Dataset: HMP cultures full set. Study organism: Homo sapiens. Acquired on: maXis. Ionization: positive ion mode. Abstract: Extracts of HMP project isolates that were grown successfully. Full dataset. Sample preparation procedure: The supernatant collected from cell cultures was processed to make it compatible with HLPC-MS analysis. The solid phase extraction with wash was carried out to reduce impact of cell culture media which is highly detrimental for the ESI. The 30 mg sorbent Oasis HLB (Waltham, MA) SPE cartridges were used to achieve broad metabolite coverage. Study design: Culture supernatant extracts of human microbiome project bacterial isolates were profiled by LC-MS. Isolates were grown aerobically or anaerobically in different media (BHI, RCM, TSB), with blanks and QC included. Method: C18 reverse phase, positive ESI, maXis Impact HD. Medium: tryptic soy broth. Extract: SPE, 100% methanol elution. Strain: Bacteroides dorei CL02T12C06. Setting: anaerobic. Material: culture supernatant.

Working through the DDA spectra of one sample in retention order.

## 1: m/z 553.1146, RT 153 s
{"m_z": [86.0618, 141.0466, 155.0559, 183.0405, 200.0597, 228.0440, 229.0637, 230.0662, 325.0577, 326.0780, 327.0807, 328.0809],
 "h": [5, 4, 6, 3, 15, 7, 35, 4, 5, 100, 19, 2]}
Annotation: Not annotated.

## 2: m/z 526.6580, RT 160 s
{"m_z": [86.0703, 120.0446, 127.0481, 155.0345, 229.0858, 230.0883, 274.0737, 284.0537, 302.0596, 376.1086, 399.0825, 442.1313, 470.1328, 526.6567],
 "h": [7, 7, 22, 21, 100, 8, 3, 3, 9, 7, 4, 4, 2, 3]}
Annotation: Unknown.

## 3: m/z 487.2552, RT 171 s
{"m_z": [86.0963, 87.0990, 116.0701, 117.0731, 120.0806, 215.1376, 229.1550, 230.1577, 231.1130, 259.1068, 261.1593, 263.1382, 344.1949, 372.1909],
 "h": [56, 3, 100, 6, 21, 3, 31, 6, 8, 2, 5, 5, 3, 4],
 "annotation": ["C5H12N+", "", "C5H10NO2+", "", "", "", "C11H21N2O3+", "", "C13H15N2O2+", "", "C15H21N2O2+", "C14H19N2O3+", "", "C20H26N3O4+ (loss of C5H9NO2)"]}
Annotation: Likely formula C25H34N4O6 ([M+H]+, ion C25H35N4O6+).
Structure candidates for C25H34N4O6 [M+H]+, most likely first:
CC(C)CC(NC(=O)C(Cc1ccccc1)NC(=O)C1CCC(=O)N1)C(=O)N1CCCC1C(=O)O (in silico) 9%
CCC(C)C(NC(=O)C(Cc1ccccc1)NC(=O)C1CCC(=O)N1)C(=O)N1CCCC1C(=O)O (in silico) 5%
other 86%

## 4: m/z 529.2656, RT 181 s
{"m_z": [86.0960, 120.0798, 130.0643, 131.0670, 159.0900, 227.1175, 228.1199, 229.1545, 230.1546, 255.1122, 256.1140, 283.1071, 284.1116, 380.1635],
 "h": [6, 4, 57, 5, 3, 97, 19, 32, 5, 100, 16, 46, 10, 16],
 "annotation": ["C5H12N+", "", "C9H8N+", "", "", "C14H15N2O+", "", "C11H21N2O3+", "C15H20NO+", "C15H15N2O2+", "", "C16H15N2O3+", "", "C26H22NO2+ (loss of CH15N3O5)"]}
Annotation: The ion is C27H37N4O7+. Another ion of the same compound would help confirm this.

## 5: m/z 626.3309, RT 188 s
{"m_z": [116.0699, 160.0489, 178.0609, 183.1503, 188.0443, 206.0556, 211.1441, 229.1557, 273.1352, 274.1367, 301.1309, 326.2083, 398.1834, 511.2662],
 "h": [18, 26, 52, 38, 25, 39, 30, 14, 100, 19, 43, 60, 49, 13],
 "annotation": ["C5H10NO2+", "", "C8H8N3O2+", "", "C9H6N3O2+", "C9H8N3O3+", "C11H19N2O2+", "C11H21N2O3+", "", "", "", "", "C20H24N5O4+", ""]}
Annotation: Likely formula C31H43N7O7 ([M+H]+, ion C31H44N7O7+). Class: Carboxylic acids and derivatives.

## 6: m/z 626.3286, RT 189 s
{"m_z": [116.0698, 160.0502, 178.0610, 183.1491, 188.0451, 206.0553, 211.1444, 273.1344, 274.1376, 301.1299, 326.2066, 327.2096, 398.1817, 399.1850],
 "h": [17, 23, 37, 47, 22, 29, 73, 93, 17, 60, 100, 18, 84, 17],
 "annotation": ["C5H10NO2+", "C8H6N3O+", "C8H8N3O2+", "C10H19N2O+", "C9H6N3O2+", "C9H8N3O3+", "C11H19N2O2+", "", "", "C15H17N4O3+", "", "", "C20H24N5O4+", ""]}
Annotation: Likely formula C31H43N7O7 ([M+H]+, ion C31H44N7O7+). Class: Carboxylic acids and derivatives.

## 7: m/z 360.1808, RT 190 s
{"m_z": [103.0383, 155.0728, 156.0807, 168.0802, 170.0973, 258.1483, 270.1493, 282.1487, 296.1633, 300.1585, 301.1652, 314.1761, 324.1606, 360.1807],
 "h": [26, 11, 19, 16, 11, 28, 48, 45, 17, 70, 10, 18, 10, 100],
 "annotation": ["C4H7O3+", "C11H9N+•", "C11H10N+", "C12H10N+ (loss of C8H16O5)", "", "C16H20NO2+ (loss of C4H6O3)", "C17H20NO2+ (loss of C3H6O3)", "C18H20NO2+ (loss of C2H6O3)", "C19H22NO2+ (loss of CH2O2 + H2O)", "C18H22NO3+ (loss of C2H4O2)", "C18H23NO3+•", "C19H24NO3+ (loss of CH2O2)", "C20H22NO3+ (loss of 2 H2O)", ""]}
Annotation: Likely formula C20H25NO5 ([M+H]+, ion C20H26NO5+).

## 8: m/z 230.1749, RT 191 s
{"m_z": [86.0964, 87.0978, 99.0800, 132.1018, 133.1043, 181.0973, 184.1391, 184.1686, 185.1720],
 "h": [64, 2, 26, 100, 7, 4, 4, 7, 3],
 "annotation": ["C5H12N+ (loss of C7H12O3)", "", "C6H11O+ (loss of C6H13NO2)", "C6H14NO2+ (loss of C6H10O)", "", "", "", "C11H22NO+ (loss of CH2O2)", ""]}
Annotation: Likely formula C12H23NO3 ([M+H]+, ion C12H24NO3+).

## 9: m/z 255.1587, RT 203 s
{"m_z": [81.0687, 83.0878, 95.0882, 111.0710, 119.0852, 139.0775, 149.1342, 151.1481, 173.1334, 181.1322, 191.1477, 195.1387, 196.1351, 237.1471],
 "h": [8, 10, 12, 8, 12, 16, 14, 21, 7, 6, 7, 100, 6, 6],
 "annotation": ["C6H9+ (loss of C8H14O4)", "", "", "", "C9H11+ (loss of C5H12O4)", "", "", "C11H19+ (loss of C3H4O4)", "", "", "", "C12H19O2+ (loss of C2H4O2)", "", "C14H21O3+ (loss of H2O)"]}
Annotation: The ion is C14H23O4+.

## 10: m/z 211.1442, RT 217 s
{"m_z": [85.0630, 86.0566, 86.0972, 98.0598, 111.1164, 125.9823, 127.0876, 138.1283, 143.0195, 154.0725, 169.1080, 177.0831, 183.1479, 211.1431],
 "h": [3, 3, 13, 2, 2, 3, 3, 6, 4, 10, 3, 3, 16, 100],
 "annotation": ["", "", "C5H12N+ (loss of C6H7NO2)", "C5H8NO+ (loss of C6H11NO)", "C8H15+ (loss of C3H4N2O2)", "", "", "C9H16N+ (loss of C2H3NO2)", "", "C7H10N2O2+•", "", "", "C10H19N2O+ (loss of CO)", "C11H19N2O2+ (precursor)"]}
Annotation: The ion is C11H19N2O2+. Class: Carboxylic acids and derivatives.
Structure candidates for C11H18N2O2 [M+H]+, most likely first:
Cyclo(proline-leucine), CC(C)CC1NC(=O)C2CCCN2C1=O 10%
other 90%

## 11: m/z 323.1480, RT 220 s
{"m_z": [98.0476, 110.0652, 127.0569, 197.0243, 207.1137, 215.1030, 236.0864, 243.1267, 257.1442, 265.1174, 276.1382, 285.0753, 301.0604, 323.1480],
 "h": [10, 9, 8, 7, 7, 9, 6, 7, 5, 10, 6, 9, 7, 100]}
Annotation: Not annotated.

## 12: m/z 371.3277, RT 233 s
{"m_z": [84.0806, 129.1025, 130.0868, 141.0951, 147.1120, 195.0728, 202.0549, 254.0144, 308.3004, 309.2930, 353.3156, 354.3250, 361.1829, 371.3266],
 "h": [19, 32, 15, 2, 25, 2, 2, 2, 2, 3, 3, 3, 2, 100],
 "annotation": ["C5H10N+", "C6H13N2O+", "C6H12NO2+", "", "C6H15N2O2+", "", "", "", "", "", "C21H41N2O2+ (loss of H2O)", "", "", "C21H43N2O3+ (precursor)"]}
Annotation: The ion is C21H43N2O3+. Class: Carboxylic acids and derivatives.

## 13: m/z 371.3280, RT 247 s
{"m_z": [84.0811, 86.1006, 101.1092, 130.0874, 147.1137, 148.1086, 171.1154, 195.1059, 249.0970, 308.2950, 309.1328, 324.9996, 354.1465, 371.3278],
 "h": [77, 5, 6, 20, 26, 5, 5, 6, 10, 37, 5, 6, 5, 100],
 "annotation": ["C5H10N+", "", "", "", "", "", "C13H15+", "", "", "C20H38NO+ (loss of CH5NO2)", "", "", "", "C21H43N2O3+ (precursor)"]}
Annotation: The ion is C21H43N2O3+.

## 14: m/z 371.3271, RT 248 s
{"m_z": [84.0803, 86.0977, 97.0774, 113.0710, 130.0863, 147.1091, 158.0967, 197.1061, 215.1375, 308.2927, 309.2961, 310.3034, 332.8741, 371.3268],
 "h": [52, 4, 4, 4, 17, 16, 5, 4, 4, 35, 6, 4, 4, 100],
 "annotation": ["C5H10N+", "", "", "C5H9N2O+", "C6H12NO2+", "", "C11H12N+", "", "C10H19N2O3+ (loss of C11H24)", "C20H38NO+ (loss of CH5NO2)", "", "", "", "C21H43N2O3+ (precursor)"]}
Annotation: The ion is C21H43N2O3+.

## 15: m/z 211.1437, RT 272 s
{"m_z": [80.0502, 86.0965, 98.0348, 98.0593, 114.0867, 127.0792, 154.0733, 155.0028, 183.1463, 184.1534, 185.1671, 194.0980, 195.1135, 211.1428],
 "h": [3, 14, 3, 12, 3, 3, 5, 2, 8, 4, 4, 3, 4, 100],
 "annotation": ["C5H6N+ (loss of C6H13NO2)", "C5H12N+ (loss of C6H7NO2)", "", "C5H8NO+ (loss of C6H11NO)", "", "", "C7H10N2O2+•", "", "", "", "", "", "C10H15N2O2+ (loss of CH4)", "C11H19N2O2+ (precursor)"]}
Annotation: Likely formula C11H18N2O2 ([M+H]+, ion C11H19N2O2+). Class: Carboxylic acids and derivatives.
Structure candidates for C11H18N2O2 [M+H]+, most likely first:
Cyclo(proline-leucine), CC(C)CC1NC(=O)C2CCCN2C1=O 43%
other 57%

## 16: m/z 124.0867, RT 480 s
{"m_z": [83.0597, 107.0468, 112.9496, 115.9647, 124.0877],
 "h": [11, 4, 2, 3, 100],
 "annotation": ["C4H7N2+ (loss of C2H3N)", "", "", "", "C6H10N3+ (precursor)"]}
Annotation: The ion is C6H10N3+.

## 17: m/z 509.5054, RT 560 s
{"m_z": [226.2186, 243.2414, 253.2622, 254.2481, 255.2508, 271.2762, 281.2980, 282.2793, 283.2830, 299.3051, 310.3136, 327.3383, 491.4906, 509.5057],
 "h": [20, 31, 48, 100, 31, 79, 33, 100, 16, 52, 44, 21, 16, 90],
 "annotation": ["", "C14H31N2O+", "C16H33N2+", "C16H32NO+", "", "", "", "C18H36NO+", "", "C18H39N2O+", "", "C20H43N2O+ (loss of C12H22O)", "C32H63N2O+ (loss of H2O)", "C32H65N2O2+ (precursor)"]}
Annotation: Likely formula C32H64N2O2 ([M+H]+, ion C32H65N2O2+).
Structure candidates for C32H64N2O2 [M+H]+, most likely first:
N-[2-(tetradecanoylamino)ethyl]hexadecanamide, CCCCCCCCCCCCCCCC(=O)NCCNC(=O)CCCCCCCCCCCCC 50%
other 50%
